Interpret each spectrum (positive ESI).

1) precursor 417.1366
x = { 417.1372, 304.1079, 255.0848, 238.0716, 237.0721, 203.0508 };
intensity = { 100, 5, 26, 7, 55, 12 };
label = ["C16H26NaO11+ (precursor)", "", "", "", "C10H14NaO5+", ""]
Result: C16H26NaO11+; most likely C16H26O11 as [M+Na]+. No structure assigned. Likely class: Prenol lipids. tR 28 s.

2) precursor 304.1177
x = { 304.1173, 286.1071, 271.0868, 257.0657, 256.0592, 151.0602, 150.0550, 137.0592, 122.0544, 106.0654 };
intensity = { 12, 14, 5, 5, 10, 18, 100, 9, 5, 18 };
label = ["C16H18NO5+ (precursor)", "C16H16NO4+ loss of H2O", "", "", "C14H10NO4+ loss of C2H8O", "", "C8H8NO2+", "C8H9O2+", "", "C7H8N+"]
Result: Tentative composition C16H18NO5+. tR 70 s.

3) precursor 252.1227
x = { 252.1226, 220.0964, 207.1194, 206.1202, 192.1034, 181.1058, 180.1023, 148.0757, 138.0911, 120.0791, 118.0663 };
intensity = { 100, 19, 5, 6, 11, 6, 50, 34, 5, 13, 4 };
label = ["C13H18NO4+ (precursor)", "C12H14NO3+ loss of CH4O", "", "", "", "", "C10H14NO2+ loss of C3H4O2", "C9H10NO+", "C8H12NO+", "", ""]
Result: The ion is C13H18NO4+. tR 102 s.

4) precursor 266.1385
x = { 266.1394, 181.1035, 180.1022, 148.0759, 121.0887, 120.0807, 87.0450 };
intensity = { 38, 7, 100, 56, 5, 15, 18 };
label = ["C14H20NO4+ (precursor)", "", "C10H14NO2+ loss of C4H6O2", "C9H10NO+", "", "C8H10N+", ""]
Result: The ion is C14H20NO4+. tR 104 s.

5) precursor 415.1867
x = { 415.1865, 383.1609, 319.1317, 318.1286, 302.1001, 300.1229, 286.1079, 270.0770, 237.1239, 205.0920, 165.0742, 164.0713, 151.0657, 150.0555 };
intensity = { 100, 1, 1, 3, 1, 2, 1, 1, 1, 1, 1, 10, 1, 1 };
label = ["C22H27N2O6+ (precursor)", "C21H23N2O5+ loss of CH4O", "", "", "", "C17H18NO4+", "C16H16NO4+", "C15H12NO4+", "C12H17N2O3+", "", "", "C9H10NO2+", "", "C8H8NO2+"]
Result: The ion is C22H27N2O6+. tR 108 s.

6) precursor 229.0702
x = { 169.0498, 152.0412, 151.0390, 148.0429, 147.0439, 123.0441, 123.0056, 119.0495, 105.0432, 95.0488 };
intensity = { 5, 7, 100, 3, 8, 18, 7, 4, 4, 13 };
label = ["C8H9O4+ loss of C2H4O2", "", "C8H7O3+ loss of C2H6O3", "", "C9H7O2+ loss of CH6O4", "C7H7O2+", "", "C8H7O+", "", "C6H7O+"]
Result: C10H13O6+; most likely C10H12O6 as [M+H]+. No structure assigned. tR 151 s.

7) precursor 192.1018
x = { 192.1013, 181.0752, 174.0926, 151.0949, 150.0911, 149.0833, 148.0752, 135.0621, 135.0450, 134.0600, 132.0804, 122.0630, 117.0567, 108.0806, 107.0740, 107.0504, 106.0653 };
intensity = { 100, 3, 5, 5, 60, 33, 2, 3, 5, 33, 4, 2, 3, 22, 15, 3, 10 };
label = ["C11H14NO2+ (precursor)", "", "", "", "C9H12NO+ loss of C2H2O", "C9H11NO+•", "", "", "", "C8H8NO+ loss of C3H6O", "C9H10N+ loss of C2H4O2", "", "", "C7H10N+ loss of C4H4O2", "", "", "C7H8N+ loss of C4H6O2"]
Result: The ion is C11H14NO2+. Likely class: Pyridines and derivatives. tR 163 s.

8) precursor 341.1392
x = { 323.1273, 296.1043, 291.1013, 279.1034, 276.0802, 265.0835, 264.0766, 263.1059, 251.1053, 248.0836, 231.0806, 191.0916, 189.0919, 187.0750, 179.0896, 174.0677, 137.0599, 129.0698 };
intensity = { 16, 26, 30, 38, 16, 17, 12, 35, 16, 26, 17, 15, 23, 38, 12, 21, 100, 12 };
label = ["C20H19O4+ loss of H2O", "C18H16O4+•", "C19H15O3+ loss of CH6O2", "", "", "", "C17H12O3+•", "C18H15O2+ loss of C2H6O3", "C17H15O2+ loss of C3H6O3", "C17H12O2+•", "C17H11O+", "C8H15O5+", "", "C12H11O2+", "", "C11H10O2+•", "C8H9O2+", "C10H9+"]
Result: The ion is C20H21O5+. tR 205 s.
Possible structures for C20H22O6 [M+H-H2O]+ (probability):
pinoresinol, COc1cc(C2OCC3C(c4ccc(O)c(OC)c4)OCC23)ccc1O 0.27
COc1cc(C2c3cc(O)c(OC)cc3CC3C(O)OCC23)ccc1O 0.07
other 0.66

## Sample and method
Source given for the study: food metagenome
Mass spectrometer: maXis
Preparation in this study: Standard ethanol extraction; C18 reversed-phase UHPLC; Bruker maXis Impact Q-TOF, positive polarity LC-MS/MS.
Material: green olive
Method: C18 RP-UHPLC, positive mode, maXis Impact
Extract: ethanol
Study: GFOP - Food - Plate12 fruit vegetable
MassIVE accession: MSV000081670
